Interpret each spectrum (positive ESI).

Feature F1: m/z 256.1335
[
70.066(5) (C4H8N+)
79.055(6) (C6H7+)
81.070(9) (C6H9+)
83.086(7) (C6H11+)
86.097(5) (C5H12N+)
93.070(8) (C7H9+)
95.086(9) (C7H11+)
111.045(7) (C6H7O2+)
118.066(16) (C8H8N+)
137.096(8) (C9H13O+)
144.081(14) (C10H10N+)
146.060(73) (C9H8NO+)
170.061(6) (C11H8NO+ (C5H10O lost))
188.071(100) (C11H10NO2+ (C5H8 lost))
238.051(8)
238.148(7)
238.254(6)
256.131(13) (C16H18NO2+ (precursor))
]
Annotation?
The ion is C16H18NO2+. (p = 0.99). Elutes at 9.0 min.

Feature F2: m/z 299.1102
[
79.055(3) (C6H7+)
81.071(5) (C6H9+)
83.050(3) (C5H7O+)
86.061(3)
91.055(3) (C7H7+)
93.070(3) (C7H9+)
95.086(3) (C7H11+)
101.060(3) (C5H9O2+)
105.070(3) (C8H9+)
107.086(4) (C8H11+)
123.081(3) (C8H11O+)
195.063(17) (C8H12NaO4+)
213.073(27) (C8H14NaO5+ (C4H6O2 lost))
213.999(6)
228.012(12)
239.029(4)
263.164(3)
299.111(100) (C12H20NaO7+ (precursor))
]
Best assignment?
Ion C12H20NaO7+, likely [M+Na]+ of C12H20O7; structure open. (p = 0.97). Elutes at 9.0 min.
Ranked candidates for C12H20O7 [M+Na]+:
  3R-[3R-(3R-Hydroxybutyryloxy)-butyryloxy)buteric acid, CC(O)CC(=O)OC(C)CC(=O)OC(C)CC(=O)O (15%)
  not listed (85%)

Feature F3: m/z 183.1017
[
81.070(24) (C6H9+)
85.048(8)
91.055(14) (C7H7+ (C3H8O3 lost))
93.070(14) (C7H9+ (C3H6O3 lost))
95.050(11) (C6H7O+ (C4H8O2 lost))
95.086(31) (C7H11+ (C3H4O3 lost))
109.065(33) (C7H9O+ (C3H6O2 lost))
109.102(77) (C8H13+ (C2H2O3 lost))
112.040(17)
113.043(24)
113.060(98) (C6H9O2+ (C4H6O lost))
119.086(53) (C9H11+ (CH2O2 + H2O lost))
121.101(7) (C9H13+ (CH2O3 lost))
123.081(40) (C8H11O+ (C2H4O2 lost))
137.096(85) (C9H13O+ (CH2O2 lost))
147.080(14) (C10H11O+ (2 H2O lost))
165.091(100) (C10H13O2+ (H2O lost))
183.102(54) (C10H15O3+ (precursor))
]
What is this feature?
The ion is C10H15O3+. (p = 1.00). Elutes at 9.0 min.

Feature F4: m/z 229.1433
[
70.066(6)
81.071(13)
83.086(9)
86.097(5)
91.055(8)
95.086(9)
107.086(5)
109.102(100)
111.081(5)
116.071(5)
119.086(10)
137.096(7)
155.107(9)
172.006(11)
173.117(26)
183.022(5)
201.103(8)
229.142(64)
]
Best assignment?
No confident match or formula. Elutes at 9.0 min.

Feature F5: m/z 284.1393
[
119.049(8)
120.053(10)
130.065(100) (C9H8N+ indolylmethyl (quinolinium))
132.081(7) (C9H10N+ from *Cc1c[nH]c2ccccc12)
170.060(11) (C11H8NO+)
284.138(17) (C16H18N3O2+ (precursor))
]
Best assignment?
[M+H]+ of cyclo(L-Trp-L-Pro) (C16H17N3O2); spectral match. O=C1NC(Cc2c[nH]c3ccccc23)C(=O)N2CCCC12. Class: Carboxylic acids and derivatives. Elutes at 9.1 min.

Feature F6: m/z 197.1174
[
91.055(12) (C7H7+)
93.070(20) (C7H9+)
95.050(7) (C6H7O+)
105.070(19) (C8H9+ (C3H8O3 lost))
107.086(56) (C8H11+ (C3H6O3 lost))
109.065(8) (C7H9O+ (C4H8O2 lost))
109.101(9) (C8H13+ (C3H4O3 lost))
113.060(6) (C6H9O2+ (C5H8O lost))
119.086(10) (C9H11+ (C2H6O3 lost))
121.065(6) (C8H9O+ (C3H8O2 lost))
123.081(9) (C8H11O+ (C3H6O2 lost))
133.101(63) (C10H13+ (CH2O2 + H2O lost))
135.117(54) (C10H15+ (CH2O3 lost))
137.096(13) (C9H13O+ (C2H4O2 lost))
151.112(9) (C10H15O+ (CH2O2 lost))
161.096(34) (C11H13O+ (2 H2O lost))
179.107(100) (C11H15O2+ (H2O lost))
197.117(88) (C11H17O3+ (precursor))
]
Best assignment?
[M+H]+, C11H16O3, CC1(C)CC(O)CC2(C)OC(=O)C=C12, Loliolide [level 2]. (Benzofurans). Elutes at 9.1 min.

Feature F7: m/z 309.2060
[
79.055(45) (C6H7+)
81.071(100) (C6H9+)
91.055(30) (C7H7+)
93.070(55) (C7H9+)
95.050(33) (C6H7O+)
95.086(44) (C7H11+)
99.081(61) (C6H11O+)
105.070(33) (C8H9+)
107.086(40) (C8H11+)
109.065(38) (C7H9O+)
117.091(75) (C6H13O2+)
123.081(43) (C8H11O+)
193.084(36)
251.089(47)
251.126(51)
273.185(38) (C18H25O2+ (2 H2O lost))
291.195(79) (C18H27O3+ (H2O lost))
309.203(50) (C18H29O4+ (precursor))
]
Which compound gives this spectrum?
The ion is C18H29O4+. (p = 0.99). Elutes at 9.1 min.

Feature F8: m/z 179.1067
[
79.055(22) (C6H7+)
81.071(24) (C6H9+ (C5H6O2 lost))
83.050(12) (C5H7O+ (C6H8O lost))
91.055(13) (C7H7+ (C4H8O2 lost))
93.070(45) (C7H9+ (C4H6O2 lost))
95.086(15) (C7H11+ (C4H4O2 lost))
107.086(33) (C8H11+ (C3H4O2 lost))
116.972(41)
121.065(13) (C8H9O+ (C3H6O lost))
121.084(25)
121.101(100) (C9H13+ (C2H2O2 lost))
123.081(62) (C8H11O+ (C3H4O lost))
135.081(15) (C9H11O+ (C2H4O lost))
135.117(26) (C10H15+ (CO2 lost))
139.075(13) (C8H11O2+ (C3H4 lost))
145.101(15)
163.112(27)
164.071(19)
]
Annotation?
The ion is C11H15O2+. (p = 1.00). Elutes at 9.1 min.

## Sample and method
Source given for the study: Streptomyces
Instrument: Q Exactive
Sample: extract: methanol
Study: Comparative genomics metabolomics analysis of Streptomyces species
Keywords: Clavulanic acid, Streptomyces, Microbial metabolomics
